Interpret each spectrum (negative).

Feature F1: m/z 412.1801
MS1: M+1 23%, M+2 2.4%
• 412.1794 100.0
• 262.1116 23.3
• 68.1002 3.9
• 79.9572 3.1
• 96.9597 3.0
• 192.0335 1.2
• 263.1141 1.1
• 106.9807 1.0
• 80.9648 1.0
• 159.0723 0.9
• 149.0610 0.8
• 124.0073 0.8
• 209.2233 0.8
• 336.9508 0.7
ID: Assigned ions: 262.1116 C11H20NO4S-, 192.0335 C6H10NO4S-, 96.9597 HO4S-. Ion formula probably C20H30NO6S-. Estimated probability 0.52. RT 594 s. CE 30.
Structure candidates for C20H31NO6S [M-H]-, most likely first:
- 0.15 Cc1c(O)cc2c(c1C)OC(C)(CCCC(C)C(=O)NCCS(=O)(=O)O)CC2 (in silico)
- 0.85 something else

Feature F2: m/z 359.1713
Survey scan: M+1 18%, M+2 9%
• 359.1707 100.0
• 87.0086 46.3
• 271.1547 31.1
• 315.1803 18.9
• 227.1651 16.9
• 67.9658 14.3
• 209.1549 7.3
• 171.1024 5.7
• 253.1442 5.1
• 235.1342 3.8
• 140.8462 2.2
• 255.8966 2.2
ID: Fragment formulas: 315.1803 C16H27O6-, 271.1547 C14H23O5-, 227.1651 C13H23O3-, 87.0086 C3H3O3-. The ion is C17H27O8-. Estimated probability 1.00. RT 595 s. CE 30.

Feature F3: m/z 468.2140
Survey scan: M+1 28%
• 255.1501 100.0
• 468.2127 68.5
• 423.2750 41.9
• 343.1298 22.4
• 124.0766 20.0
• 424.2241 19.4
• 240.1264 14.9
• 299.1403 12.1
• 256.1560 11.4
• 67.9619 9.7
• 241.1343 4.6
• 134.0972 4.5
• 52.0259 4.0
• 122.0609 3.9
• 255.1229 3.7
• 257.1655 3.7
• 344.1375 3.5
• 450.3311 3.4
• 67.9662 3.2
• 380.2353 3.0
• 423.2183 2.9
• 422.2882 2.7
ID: Main product ions: 343.1298 C18H19N2O5-, 255.1501 C16H19N2O-. Likely formula C25H31N3O6 ([M-H]-, ion C25H30N3O6-). Estimated probability 0.95. RT 595 s. CE 30.

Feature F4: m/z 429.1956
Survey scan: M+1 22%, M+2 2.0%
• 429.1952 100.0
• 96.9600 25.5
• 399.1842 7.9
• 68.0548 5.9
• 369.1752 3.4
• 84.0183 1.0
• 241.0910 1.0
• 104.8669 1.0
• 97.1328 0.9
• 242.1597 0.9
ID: Main product ions: 399.1842 C20H31O6S-, 96.9600 HO4S-. The ion is C21H33O7S-. Estimated probability 0.98. RT 606 s. CE 30.

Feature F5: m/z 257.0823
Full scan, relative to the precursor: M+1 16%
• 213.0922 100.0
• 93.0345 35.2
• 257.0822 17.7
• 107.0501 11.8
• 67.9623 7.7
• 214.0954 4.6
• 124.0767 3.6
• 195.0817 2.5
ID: Fragment formulas: 213.0922 C14H13O2-, 107.0501 C7H7O-, 93.0345 C6H5O-. Likely formula C15H14O4 ([M-H]-, ion C15H13O4-). Estimated probability 1.00. RT 608 s. CE 30.
Structure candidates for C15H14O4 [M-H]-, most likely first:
- 0.12 Lunularic acid, O=C(O)c1c(O)cccc1CCc1ccc(O)cc1
- 0.88 something else

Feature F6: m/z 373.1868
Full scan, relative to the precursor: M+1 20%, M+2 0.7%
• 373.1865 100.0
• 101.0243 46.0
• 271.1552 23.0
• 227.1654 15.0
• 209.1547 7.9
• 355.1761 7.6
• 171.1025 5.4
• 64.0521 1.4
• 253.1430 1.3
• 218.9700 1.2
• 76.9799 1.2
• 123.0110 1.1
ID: Main product ions: 271.1552 C14H23O5-, 227.1654 C13H23O3-, 209.1547 C13H21O2-, 101.0243 C4H5O3-. The ion is C18H29O8-. Estimated probability 1.00. RT 615 s. CE 30.

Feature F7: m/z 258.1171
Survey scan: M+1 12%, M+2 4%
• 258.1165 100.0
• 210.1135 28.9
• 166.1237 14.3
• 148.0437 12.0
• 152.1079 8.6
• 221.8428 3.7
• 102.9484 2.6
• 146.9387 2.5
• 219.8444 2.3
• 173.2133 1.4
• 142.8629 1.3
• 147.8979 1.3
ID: Fragments: 210.1135 C11H16NO3-, 166.1237 C10H16NO-. Likely formula C12H21NO3S ([M-H]-, ion C12H20NO3S-). Estimated probability 0.90. RT 616 s. CE 30.
Structure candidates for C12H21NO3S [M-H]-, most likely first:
- 0.11 2-(cyclohexanecarbonylamino)-4-methylsulfanylbutanoic acid, CSCCC(NC(=O)C1CCCCC1)C(=O)O
- 0.09 C=CCCCCC(=O)NC(CCSC)C(=O)O (in silico)
- 0.06 CSCCC(NC(=O)CC1CCCC1)C(=O)O
- 0.03 CCC=C(CC)C(=O)NC(CCSC)C(=O)O (in silico)
- 0.71 something else

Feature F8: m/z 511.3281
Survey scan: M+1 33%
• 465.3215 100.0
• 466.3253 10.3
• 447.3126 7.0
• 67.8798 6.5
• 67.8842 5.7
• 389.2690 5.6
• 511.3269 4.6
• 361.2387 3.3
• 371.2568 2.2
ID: Assigned ions: 465.3215 C27H45O6-, 389.2690 C24H37O4-. The ion is C28H47O8-. Estimated probability 1.00. RT 617 s. CE 30.

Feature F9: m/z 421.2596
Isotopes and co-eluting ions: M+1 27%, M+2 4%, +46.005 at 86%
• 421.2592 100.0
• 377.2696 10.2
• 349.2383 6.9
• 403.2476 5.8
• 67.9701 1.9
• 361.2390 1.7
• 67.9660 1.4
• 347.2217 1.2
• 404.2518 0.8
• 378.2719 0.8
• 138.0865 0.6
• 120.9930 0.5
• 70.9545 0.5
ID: The ion is C24H37O6-. Estimated probability 1.00. RT 619 s. CE 30.

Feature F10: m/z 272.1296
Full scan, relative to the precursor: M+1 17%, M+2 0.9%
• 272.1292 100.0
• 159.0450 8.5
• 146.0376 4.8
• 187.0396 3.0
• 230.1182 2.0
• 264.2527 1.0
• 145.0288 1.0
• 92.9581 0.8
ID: Assigned ions: 230.1182 C14H16NO2-, 187.0396 C11H7O3-, 159.0450 C10H7O2-, 145.0288 C9H5O2-. Likely formula C16H19NO3 ([M-H]-, ion C16H18NO3-). Estimated probability 0.99. RT 622 s. CE 30.
Structure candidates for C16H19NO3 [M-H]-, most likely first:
- 0.24 O=C(C=CC=Cc1ccc(O)c(O)c1)N1CCCCC1
- 0.76 something else

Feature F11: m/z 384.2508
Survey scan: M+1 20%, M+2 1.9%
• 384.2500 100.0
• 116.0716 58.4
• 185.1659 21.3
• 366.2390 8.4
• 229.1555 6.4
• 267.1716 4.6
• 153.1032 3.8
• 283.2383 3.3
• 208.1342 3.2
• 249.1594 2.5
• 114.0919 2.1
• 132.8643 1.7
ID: Likely formula C19H35N3O5 ([M-H]-, ion C19H34N3O5-). Estimated probability 0.99. RT 622 s. CE 30.

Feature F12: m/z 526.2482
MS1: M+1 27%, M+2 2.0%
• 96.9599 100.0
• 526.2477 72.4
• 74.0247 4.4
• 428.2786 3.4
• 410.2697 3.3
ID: Fragment formulas: 96.9599 HO4S-, 74.0247 C2H4NO2-. Likely formula C26H41NO8S ([M-H]-, ion C26H40NO8S-). Class: Steroids and steroid derivatives. Estimated probability 0.99. RT 624 s. CE 30.
Structure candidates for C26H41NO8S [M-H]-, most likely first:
- 0.24 CC(CCC(=O)NCC(=O)O)C1CCC2C3C(O)C=C4CC(OS(=O)(=O)O)CCC4(C)C3CCC12C
- 0.76 something else

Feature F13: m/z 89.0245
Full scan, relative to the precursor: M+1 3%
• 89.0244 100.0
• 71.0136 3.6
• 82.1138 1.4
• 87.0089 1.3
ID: The ion is C3H5O3-. May be an in-source fragment. Estimated probability 0.99. RT 628 s. CE 30.

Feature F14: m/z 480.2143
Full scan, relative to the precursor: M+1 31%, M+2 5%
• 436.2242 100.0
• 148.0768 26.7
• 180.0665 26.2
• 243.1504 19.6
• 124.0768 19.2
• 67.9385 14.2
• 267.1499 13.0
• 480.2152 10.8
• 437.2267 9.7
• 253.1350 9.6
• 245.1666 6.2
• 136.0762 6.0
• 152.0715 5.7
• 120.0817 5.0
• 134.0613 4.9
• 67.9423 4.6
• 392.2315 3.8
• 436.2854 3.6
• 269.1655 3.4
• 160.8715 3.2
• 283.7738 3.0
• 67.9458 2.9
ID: Peaks explained: 436.2242 C25H30N3O4-, 243.1504 C15H19N2O-, 180.0665 C9H10NO3-, 148.0768 C9H10NO-. Likely formula C26H31N3O6 ([M-H]-, ion C26H30N3O6-). Estimated probability 0.96. RT 630 s. CE 30.

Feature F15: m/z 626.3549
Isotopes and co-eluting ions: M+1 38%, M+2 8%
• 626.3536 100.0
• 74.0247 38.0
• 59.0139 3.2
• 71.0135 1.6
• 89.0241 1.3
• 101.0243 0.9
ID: Fragments: 74.0247 C2H4NO2-, 59.0139 C2H3O2-. Likely formula C32H53NO11 ([M-H]-, ion C32H52NO11-). Estimated probability 0.98. RT 632 s. CE 30.

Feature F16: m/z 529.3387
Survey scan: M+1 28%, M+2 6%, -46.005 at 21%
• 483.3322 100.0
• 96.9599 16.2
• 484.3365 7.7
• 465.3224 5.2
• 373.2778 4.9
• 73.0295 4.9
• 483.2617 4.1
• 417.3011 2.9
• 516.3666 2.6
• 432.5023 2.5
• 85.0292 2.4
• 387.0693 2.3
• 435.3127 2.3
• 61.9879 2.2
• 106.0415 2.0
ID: Assigned ions: 483.3322 C27H47O7-, 465.3224 C27H45O6-, 73.0295 C3H5O2-. The ion is C28H49O9-. Estimated probability 1.00. RT 633 s. CE 30.

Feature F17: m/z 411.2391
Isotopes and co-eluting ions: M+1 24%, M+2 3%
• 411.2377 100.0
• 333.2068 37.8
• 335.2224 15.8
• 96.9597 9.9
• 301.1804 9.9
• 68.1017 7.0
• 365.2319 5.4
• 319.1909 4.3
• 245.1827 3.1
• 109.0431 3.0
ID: Fragment formulas: 335.2224 C20H31O4-, 333.2068 C20H29O4-, 301.1804 C19H25O3-. The ion is C22H35O7-. Estimated probability 1.00. RT 637 s. CE 30.

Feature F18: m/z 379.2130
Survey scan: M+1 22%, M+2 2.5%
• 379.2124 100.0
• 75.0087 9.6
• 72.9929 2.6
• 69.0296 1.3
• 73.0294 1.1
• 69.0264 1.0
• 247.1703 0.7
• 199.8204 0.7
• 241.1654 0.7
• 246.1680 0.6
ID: Fragments: 247.1703 C16H23O2-, 75.0087 C2H3O3-, 73.0294 C3H5O2-, 72.9929 C2HO3-. The ion is C21H31O6-. Class: Steroids and steroid derivatives. Estimated probability 0.99. RT 639 s. CE 30.
Structure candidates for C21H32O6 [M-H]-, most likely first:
- 0.36 CC12CCC(O)CC1CCC1C2C(=O)CC2(C)C1CCC2(O)C(O)C(=O)O
- 0.64 something else

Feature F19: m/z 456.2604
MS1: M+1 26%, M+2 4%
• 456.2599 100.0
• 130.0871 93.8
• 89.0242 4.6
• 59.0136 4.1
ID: Fragments: 130.0871 C6H12NO2-, 89.0242 C3H5O3-, 59.0136 C2H3O2-. Ion formula probably C23H38NO8-. Estimated probability 0.68. RT 640 s. CE 30.

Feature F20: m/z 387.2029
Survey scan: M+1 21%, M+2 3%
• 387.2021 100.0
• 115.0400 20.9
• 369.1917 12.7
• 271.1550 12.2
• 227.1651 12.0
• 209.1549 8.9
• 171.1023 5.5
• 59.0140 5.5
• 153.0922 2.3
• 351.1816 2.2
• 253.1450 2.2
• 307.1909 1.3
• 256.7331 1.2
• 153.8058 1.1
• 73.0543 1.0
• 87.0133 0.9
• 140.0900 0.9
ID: Fragments: 369.1917 C19H29O7-, 271.1550 C14H23O5-, 227.1651 C13H23O3-, 115.0400 C5H7O3-. Likely formula C19H32O8 ([M-H]-, ion C19H31O8-). Estimated probability 0.99. RT 641 s. CE 30.

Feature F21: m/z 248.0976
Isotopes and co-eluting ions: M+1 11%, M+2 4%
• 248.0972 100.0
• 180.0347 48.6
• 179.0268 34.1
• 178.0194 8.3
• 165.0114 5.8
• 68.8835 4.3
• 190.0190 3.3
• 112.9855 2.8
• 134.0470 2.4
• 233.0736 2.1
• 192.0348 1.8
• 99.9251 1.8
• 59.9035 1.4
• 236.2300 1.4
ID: Fragment formulas: 190.0190 C7H4N5S-, 180.0347 C6H6N5S-, 178.0194 C6H4N5S-. Likely formula C11H15N5S ([M-H]-, ion C11H14N5S-). Class: Imidazopyrimidines. Estimated probability 0.98. RT 653 s. CE 30.
Structure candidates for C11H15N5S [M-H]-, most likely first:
- 0.43 N-(3-methylbut-2-enyl)-2-methylsulfanyl-7H-purin-6-amine, CSc1nc(NCC=C(C)C)c2[nH]cnc2n1
- 0.09 N-(3-methylbut-2-enyl)-8-methylsulfanyl-7H-purin-6-amine, CSc1nc2ncnc(NCC=C(C)C)c2[nH]1
- 0.48 something else

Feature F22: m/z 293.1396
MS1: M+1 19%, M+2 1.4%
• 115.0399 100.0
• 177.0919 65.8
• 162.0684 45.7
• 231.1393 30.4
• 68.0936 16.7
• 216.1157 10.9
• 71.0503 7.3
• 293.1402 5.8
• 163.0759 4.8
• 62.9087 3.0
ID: Peaks explained: 231.1393 C15H19O2-, 177.0919 C11H13O2-, 115.0399 C5H7O3-. The ion is C16H21O5-. Estimated probability 1.00. RT 654 s. CE 30.

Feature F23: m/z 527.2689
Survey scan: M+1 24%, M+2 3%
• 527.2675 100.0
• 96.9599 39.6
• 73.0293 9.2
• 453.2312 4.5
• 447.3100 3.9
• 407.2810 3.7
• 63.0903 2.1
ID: The ion is C27H43O8S-. Estimated probability 0.99. RT 655 s. CE 30.

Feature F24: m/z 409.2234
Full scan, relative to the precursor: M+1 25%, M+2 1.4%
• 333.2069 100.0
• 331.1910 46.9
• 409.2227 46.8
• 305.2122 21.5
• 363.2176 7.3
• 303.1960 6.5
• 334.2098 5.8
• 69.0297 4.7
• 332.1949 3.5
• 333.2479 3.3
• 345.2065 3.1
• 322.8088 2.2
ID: Fragments: 363.2176 C21H31O5-, 333.2069 C20H29O4-, 331.1910 C20H27O4-, 305.2122 C19H29O3-, 303.1960 C19H27O3-. The ion is C22H33O7-. Estimated probability 0.98. RT 658 s. CE 30.

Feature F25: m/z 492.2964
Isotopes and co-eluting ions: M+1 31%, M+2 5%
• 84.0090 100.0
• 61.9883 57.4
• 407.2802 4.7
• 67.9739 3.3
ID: Peaks explained: 407.2802 C24H39O5-, 84.0090 C3H2NO2-. Formula only (level 4): ion C27H42NO7-; adduct uncertain. RT 665 s. CE 30.

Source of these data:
Mass spectrometer: Thermo Scientific Q Exactive Plus
Repository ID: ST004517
